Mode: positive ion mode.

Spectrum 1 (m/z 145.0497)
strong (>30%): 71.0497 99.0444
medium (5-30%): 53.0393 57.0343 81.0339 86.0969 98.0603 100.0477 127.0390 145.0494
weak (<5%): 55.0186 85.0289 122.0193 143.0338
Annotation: The ion is C6H9O4+. Retention time: 99 s.
Peaks: 53.0393: C4H5+; 55.0186: C3H3O+; 57.0343: C3H5O+; 71.0497: C4H7O+; 81.0339: C5H5O+; 85.0289: C4H5O2+; 99.0444: C5H7O2+; 127.0390: C6H7O3+; 145.0494: C6H9O4+ (precursor)

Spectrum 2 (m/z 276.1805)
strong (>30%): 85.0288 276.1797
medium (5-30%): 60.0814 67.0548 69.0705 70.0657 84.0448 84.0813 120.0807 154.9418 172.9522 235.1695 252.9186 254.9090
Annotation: Lipid: CAR 6:0;O (C13H25NO5, [M+H]+). Retention time: 99 s.
Peaks: 60.0814: C3H10N+; 67.0548: C5H7+; 69.0705: C5H9+; 70.0657: C4H8N+; 84.0448: C4H6NO+; 84.0813: C5H10N+; 85.0288: C4H5O2+; 120.0807: C8H10N+; 276.1797: C13H26NO5+ (precursor)

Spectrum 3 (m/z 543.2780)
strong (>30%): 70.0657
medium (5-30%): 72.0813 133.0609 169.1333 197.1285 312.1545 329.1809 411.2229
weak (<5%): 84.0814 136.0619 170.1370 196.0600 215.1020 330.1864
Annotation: Ion C23H39N6O9+, likely [M+H]+ of C23H38N6O9; structure open. Class: Polypeptides. Retention time: 101 s.
Ranked candidates for C23H38N6O9 [M+H]+: CC(C)C(N)C(=O)NC(CC(=O)O)C(=O)N1CCCC1C(=O)NC(C(=O)NC(CC(N)=O)C(=O)O)C(C)C (in silico) (20%); none of these (80%)
Peaks: 70.0657: C4H8N+; 72.0813: C4H10N+; 133.0609: C4H9N2O3+; 169.1333: C9H17N2O+; 197.1285: C10H17N2O2+; 411.2229: C19H31N4O6+

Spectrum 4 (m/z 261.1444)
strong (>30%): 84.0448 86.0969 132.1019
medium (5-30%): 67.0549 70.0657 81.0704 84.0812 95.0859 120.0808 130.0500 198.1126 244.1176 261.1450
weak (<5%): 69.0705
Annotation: Tentative: gamma-Glutamylleucine (C11H20N2O5, [M+H]+), CC(C)CC(NC(=O)CCC(N)C(=O)O)C(=O)O, or a close isomer. (Organic acids and derivatives / Carboxylic acids and derivatives). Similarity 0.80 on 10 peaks. Retention time: 105 s.
Peaks: 84.0448: C4H6NO+; 86.0969: C5H12N+; 130.0500: C5H8NO3+; 132.1019: C6H14NO2+; 198.1126: C10H16NO3+; 244.1176: C11H18NO5+; 261.1450: C11H21N2O5+ (precursor)

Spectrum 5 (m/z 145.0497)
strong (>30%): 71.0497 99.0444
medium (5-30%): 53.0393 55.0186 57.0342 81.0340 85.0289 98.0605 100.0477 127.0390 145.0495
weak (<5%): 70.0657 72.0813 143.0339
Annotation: The ion is C6H9O4+. Retention time: 109 s.
Peaks: 53.0393: C4H5+; 55.0186: C3H3O+; 57.0342: C3H5O+; 71.0497: C4H7O+; 81.0340: C5H5O+; 85.0289: C4H5O2+; 99.0444: C5H7O2+; 127.0390: C6H7O3+; 145.0495: C6H9O4+ (precursor)

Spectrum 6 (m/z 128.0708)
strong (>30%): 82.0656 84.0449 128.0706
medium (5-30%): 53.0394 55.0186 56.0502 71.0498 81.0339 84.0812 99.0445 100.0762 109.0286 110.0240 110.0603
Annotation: The ion is C6H10NO2+. Retention time: 110 s.
Peaks: 53.0394: C4H5+; 55.0186: C3H3O+; 56.0502: C3H6N+; 71.0498: C4H7O+; 81.0339: C5H5O+; 82.0656: C5H8N+; 84.0449: C4H6NO+; 84.0812: C5H10N+; 99.0445: C5H7O2+; 100.0762: C5H10NO+; 110.0603: C6H8NO+; 128.0706: C6H10NO2+ (precursor)

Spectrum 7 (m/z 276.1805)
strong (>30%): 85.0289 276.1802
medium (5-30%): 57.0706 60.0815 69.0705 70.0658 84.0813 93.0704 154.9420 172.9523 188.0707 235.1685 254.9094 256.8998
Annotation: Fragments are those of a acylcarnitine. Mass fits CAR 6:0;O, C13H25NO5, as [M+H]+. Retention time: 110 s.
Peaks: 57.0706: C4H9+; 60.0815: C3H10N+; 69.0705: C5H9+; 70.0658: C4H8N+; 84.0813: C5H10N+; 85.0289: C4H5O2+; 93.0704: C7H9+; 276.1802: C13H26NO5+ (precursor)

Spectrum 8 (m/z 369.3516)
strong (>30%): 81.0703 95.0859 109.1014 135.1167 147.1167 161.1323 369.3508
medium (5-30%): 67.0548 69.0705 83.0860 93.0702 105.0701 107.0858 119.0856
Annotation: Precursor ion composition C27H45+; no structure assigned. Retention time: 111 s.
Peaks: 67.0548: C5H7+; 69.0705: C5H9+; 81.0703: C6H9+; 83.0860: C6H11+; 93.0702: C7H9+; 95.0859: C7H11+; 105.0701: C8H9+; 107.0858: C8H11+; 109.1014: C8H13+; 119.0856: C9H11+; 135.1167: C10H15+; 147.1167: C11H15+; 161.1323: C12H17+; 369.3508: C27H45+ (precursor)

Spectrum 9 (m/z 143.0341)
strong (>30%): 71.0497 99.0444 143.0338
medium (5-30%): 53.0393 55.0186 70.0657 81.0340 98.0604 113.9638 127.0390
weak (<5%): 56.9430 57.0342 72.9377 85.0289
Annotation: The ion is C6H7O4+. Retention time: 111 s.
Peaks: 53.0393: C4H5+; 55.0186: C3H3O+; 57.0342: C3H5O+; 71.0497: C4H7O+; 81.0340: C5H5O+; 85.0289: C4H5O2+; 99.0444: C5H7O2+; 143.0338: C6H7O4+ (precursor)

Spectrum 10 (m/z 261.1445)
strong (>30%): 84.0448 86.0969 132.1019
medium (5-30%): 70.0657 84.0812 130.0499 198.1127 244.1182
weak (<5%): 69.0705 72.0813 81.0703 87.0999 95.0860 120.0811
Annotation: C11H20N2O5, [M+H]+: gamma-Glutamylleucine or an isomer (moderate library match). CC(C)CC(NC(=O)CCC(N)C(=O)O)C(=O)O. Class: Carboxylic acids and derivatives. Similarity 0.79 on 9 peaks. Retention time: 116 s.
Peaks: 84.0448: C4H6NO+; 86.0969: C5H12N+; 130.0499: C5H8NO3+; 132.1019: C6H14NO2+; 198.1127: C10H16NO3+; 244.1182: C11H18NO5+

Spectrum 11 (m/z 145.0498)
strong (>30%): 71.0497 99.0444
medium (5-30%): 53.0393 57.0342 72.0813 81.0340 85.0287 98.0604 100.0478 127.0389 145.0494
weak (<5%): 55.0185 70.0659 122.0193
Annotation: The ion is C6H9O4+. Retention time: 120 s.
Peaks: 53.0393: C4H5+; 57.0342: C3H5O+; 71.0497: C4H7O+; 81.0340: C5H5O+; 85.0287: C4H5O2+; 99.0444: C5H7O2+; 127.0389: C6H7O3+; 145.0494: C6H9O4+ (precursor)

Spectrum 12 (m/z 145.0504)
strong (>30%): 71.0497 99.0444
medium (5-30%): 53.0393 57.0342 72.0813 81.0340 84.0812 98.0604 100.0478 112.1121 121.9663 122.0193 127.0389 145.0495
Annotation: The ion is C6H9O4+. Retention time: 130 s.
Peaks: 53.0393: C4H5+; 57.0342: C3H5O+; 71.0497: C4H7O+; 81.0340: C5H5O+; 99.0444: C5H7O2+; 127.0389: C6H7O3+; 145.0495: C6H9O4+ (precursor)

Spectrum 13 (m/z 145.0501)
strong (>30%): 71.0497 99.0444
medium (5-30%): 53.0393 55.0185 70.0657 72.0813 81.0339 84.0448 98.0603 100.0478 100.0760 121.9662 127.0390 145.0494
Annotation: The ion is C6H9O4+. Retention time: 141 s.
Peaks: 53.0393: C4H5+; 55.0185: C3H3O+; 71.0497: C4H7O+; 81.0339: C5H5O+; 99.0444: C5H7O2+; 127.0390: C6H7O3+; 145.0494: C6H9O4+ (precursor)

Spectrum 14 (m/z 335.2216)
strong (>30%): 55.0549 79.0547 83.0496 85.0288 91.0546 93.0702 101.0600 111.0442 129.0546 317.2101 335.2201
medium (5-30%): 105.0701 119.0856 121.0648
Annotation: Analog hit: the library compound | CCC=CCC(O)C=CC1C(O)CC2OC(=CCCCC(=O)O)CC21 | [M+H]+ | delta -15.9949 | -O. So [M+H]+ of C20H30O4. The link is tentative. Retention time: 150 s.
Peaks: 55.0549: C4H7+; 79.0547: C6H7+; 83.0496: C5H7O+; 91.0546: C7H7+; 93.0702: C7H9+; 101.0600: C5H9O2+; 105.0701: C8H9+; 111.0442: C6H7O2+; 119.0856: C9H11+; 121.0648: C8H9O+; 129.0546: C6H9O3+; 317.2101: C20H29O3+; 335.2201: C20H31O4+ (precursor)

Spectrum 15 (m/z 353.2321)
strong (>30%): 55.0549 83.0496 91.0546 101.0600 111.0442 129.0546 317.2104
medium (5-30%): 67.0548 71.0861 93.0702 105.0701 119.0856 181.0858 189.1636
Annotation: The ion is C20H33O5+. Retention time: 150 s.
Peaks: 55.0549: C4H7+; 67.0548: C5H7+; 71.0861: C5H11+; 83.0496: C5H7O+; 91.0546: C7H7+; 93.0702: C7H9+; 101.0600: C5H9O2+; 105.0701: C8H9+; 111.0442: C6H7O2+; 119.0856: C9H11+; 129.0546: C6H9O3+; 181.0858: C10H13O3+; 189.1636: C14H21+; 317.2104: C20H29O3+

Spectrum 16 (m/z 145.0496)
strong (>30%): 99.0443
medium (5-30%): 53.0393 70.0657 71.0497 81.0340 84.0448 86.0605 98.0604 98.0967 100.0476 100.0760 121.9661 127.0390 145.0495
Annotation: The ion is C6H9O4+. Retention time: 152 s.
Peaks: 53.0393: C4H5+; 71.0497: C4H7O+; 81.0340: C5H5O+; 99.0443: C5H7O2+; 127.0390: C6H7O3+; 145.0495: C6H9O4+ (precursor)

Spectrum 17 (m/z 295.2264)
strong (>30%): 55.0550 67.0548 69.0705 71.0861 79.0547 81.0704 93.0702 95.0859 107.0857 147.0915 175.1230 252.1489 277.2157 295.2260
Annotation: The ion is C18H31O3+. Retention time: 156 s.
Peaks: 55.0550: C4H7+; 67.0548: C5H7+; 69.0705: C5H9+; 71.0861: C5H11+; 79.0547: C6H7+; 81.0704: C6H9+; 93.0702: C7H9+; 95.0859: C7H11+; 107.0857: C8H11+; 277.2157: C18H29O2+; 295.2260: C18H31O3+ (precursor)

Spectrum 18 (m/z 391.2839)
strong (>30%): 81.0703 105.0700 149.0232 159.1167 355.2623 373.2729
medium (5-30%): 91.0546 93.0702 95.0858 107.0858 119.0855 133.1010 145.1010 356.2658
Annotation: The ion is C24H39O4+. Class: Steroids and steroid derivatives. Retention time: 157 s.
Peaks: 81.0703: C6H9+; 91.0546: C7H7+; 93.0702: C7H9+; 95.0858: C7H11+; 105.0700: C8H9+; 107.0858: C8H11+; 119.0855: C9H11+; 133.1010: C10H13+; 145.1010: C11H13+; 149.0232: C8H5O3+; 159.1167: C12H15+; 355.2623: C24H35O2+; 373.2729: C24H37O3+

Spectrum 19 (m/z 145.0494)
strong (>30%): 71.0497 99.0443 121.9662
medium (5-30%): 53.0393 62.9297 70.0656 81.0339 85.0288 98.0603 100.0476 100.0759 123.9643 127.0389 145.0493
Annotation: The ion is C6H9O4+. Retention time: 163 s.
Peaks: 53.0393: C4H5+; 71.0497: C4H7O+; 81.0339: C5H5O+; 85.0288: C4H5O2+; 99.0443: C5H7O2+; 127.0389: C6H7O3+; 145.0493: C6H9O4+ (precursor)

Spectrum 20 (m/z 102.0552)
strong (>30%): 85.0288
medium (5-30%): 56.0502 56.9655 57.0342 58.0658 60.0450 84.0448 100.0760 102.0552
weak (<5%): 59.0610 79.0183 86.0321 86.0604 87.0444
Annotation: The ion is C4H8NO2+. Retention time: 170 s.
Peaks: 56.0502: C3H6N+; 57.0342: C3H5O+; 58.0658: C3H8N+; 60.0450: C2H6NO+; 84.0448: C4H6NO+; 85.0288: C4H5O2+; 102.0552: C4H8NO2+ (precursor)

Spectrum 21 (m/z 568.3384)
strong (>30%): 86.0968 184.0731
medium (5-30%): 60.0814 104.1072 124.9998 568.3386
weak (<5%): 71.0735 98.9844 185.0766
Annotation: Level 3: LPC 22:6 | C30H50NO7P | [M+H]+. Retention time: 172 s.
Peaks: 60.0814: C3H10N+; 86.0968: C5H12N+; 104.1072: C5H14NO+; 124.9998: C2H6O4P+; 184.0731: C5H15NO4P+; 568.3386: C30H51NO7P+ (precursor)

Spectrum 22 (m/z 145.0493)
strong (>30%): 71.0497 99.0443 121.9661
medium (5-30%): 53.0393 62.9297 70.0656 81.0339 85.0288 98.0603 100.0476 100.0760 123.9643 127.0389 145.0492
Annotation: The ion is C6H9O4+. Retention time: 174 s.
Peaks: 53.0393: C4H5+; 71.0497: C4H7O+; 81.0339: C5H5O+; 85.0288: C4H5O2+; 99.0443: C5H7O2+; 127.0389: C6H7O3+; 145.0492: C6H9O4+ (precursor)

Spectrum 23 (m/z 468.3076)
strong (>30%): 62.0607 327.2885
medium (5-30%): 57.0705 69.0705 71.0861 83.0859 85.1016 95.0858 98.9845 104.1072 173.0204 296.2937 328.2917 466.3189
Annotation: Fragments are those of a lysophosphatidylethanolamine. Mass fits LPE 17:0, C22H46NO7P, as [M+H]+. Retention time: 179 s.
Peaks: 57.0705: C4H9+; 62.0607: C2H8NO+; 69.0705: C5H9+; 71.0861: C5H11+; 83.0859: C6H11+; 85.1016: C6H13+; 95.0858: C7H11+; 98.9845: H4O4P+; 173.0204: C3H10O6P+; 327.2885: C20H39O3+

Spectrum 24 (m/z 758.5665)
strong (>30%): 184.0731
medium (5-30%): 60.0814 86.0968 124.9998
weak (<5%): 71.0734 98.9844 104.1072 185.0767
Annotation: Fragments are those of a phosphatidylcholine. Mass fits PC 34:2, C42H80NO8P, as [M+H]+. Retention time: 180 s.
Peaks: 60.0814: C3H10N+; 86.0968: C5H12N+; 124.9998: C2H6O4P+; 184.0731: C5H15NO4P+

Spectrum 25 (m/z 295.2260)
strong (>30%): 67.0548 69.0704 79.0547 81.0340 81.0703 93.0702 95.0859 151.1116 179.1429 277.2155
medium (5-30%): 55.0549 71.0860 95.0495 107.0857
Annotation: The ion is C18H31O3+. Retention time: 180 s.
Peaks: 55.0549: C4H7+; 67.0548: C5H7+; 69.0704: C5H9+; 71.0860: C5H11+; 79.0547: C6H7+; 81.0340: C5H5O+; 81.0703: C6H9+; 93.0702: C7H9+; 95.0495: C6H7O+; 95.0859: C7H11+; 107.0857: C8H11+; 151.1116: C10H15O+; 179.1429: C12H19O+; 277.2155: C18H29O2+

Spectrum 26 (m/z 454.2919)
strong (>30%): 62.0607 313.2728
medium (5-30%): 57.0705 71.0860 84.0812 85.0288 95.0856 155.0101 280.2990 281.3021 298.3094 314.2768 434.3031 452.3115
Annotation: LPE 16:0, C21H44NO7P, [M+H]+; lysophosphatidylethanolamine by its class-specific fragments. Retention time: 181 s.
Peaks: 57.0705: C4H9+; 62.0607: C2H8NO+; 71.0860: C5H11+; 84.0812: C5H10N+; 85.0288: C4H5O2+; 95.0856: C7H11+; 155.0101: C3H8O5P+; 280.2990: C19H38N+; 313.2728: C19H37O3+

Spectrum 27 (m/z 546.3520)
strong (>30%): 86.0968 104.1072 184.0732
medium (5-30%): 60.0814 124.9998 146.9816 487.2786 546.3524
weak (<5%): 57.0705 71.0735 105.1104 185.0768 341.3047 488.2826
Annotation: Tentative: LPC 18:0 (C26H54NO7P, [M+Na]+). Class: lysophosphatidylcholine. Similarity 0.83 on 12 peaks. Retention time: 183 s.
Peaks: 57.0705: C4H9+; 60.0814: C3H10N+; 86.0968: C5H12N+; 104.1072: C5H14NO+; 146.9816: C2H5NaO4P+; 341.3047: C21H41O3+; 487.2786: C23H45NaO7P+; 546.3524: C26H54NNaO7P+ (precursor)

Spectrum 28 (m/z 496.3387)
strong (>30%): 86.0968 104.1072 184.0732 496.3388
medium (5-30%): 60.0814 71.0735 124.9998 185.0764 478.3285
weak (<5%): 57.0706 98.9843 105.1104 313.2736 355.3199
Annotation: Fragments are those of a lysophosphatidylcholine. Mass fits LPC 16:0, C24H50NO7P, as [M+H]+. Retention time: 185 s.
Peaks: 57.0706: C4H9+; 60.0814: C3H10N+; 86.0968: C5H12N+; 104.1072: C5H14NO+; 124.9998: C2H6O4P+; 184.0732: C5H15NO4P+; 313.2736: C19H37O3+; 478.3285: C24H49NO6P+; 496.3388: C24H51NO7P+ (precursor)

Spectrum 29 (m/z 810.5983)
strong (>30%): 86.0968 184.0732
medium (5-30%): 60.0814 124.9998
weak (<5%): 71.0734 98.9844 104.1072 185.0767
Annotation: Lipid: PC 38:4 (C46H84NO8P, [M+H]+). Sum composition; the individual chains are not resolved. Retention time: 185 s.
Peaks: 60.0814: C3H10N+; 86.0968: C5H12N+; 124.9998: C2H6O4P+; 184.0732: C5H15NO4P+

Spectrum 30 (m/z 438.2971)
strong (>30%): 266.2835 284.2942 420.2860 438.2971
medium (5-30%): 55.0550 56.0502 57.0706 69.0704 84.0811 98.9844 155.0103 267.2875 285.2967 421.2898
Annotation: C21H44NO6P, [M+H]+: LPE O-16:1 or an isomer (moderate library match). (ether lysophosphatidylethanolamine). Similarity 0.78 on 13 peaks. Retention time: 187 s.
Peaks: 84.0811: C5H10N+; 98.9844: H4O4P+; 155.0103: C3H8O5P+; 266.2835: C18H36N+; 284.2942: C18H38NO+; 420.2860: C21H43NO5P+; 438.2971: C21H45NO6P+ (precursor)

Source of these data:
Species: Mus musculus
Acquired on: Q Exactive Plus
Time: 17 days after infection
Material: oesophagus
Method: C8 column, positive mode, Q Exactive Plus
Strain: C3H/HeJ
Health: acute Chagas disease
Treatment: infected, vehicle (water)
Title: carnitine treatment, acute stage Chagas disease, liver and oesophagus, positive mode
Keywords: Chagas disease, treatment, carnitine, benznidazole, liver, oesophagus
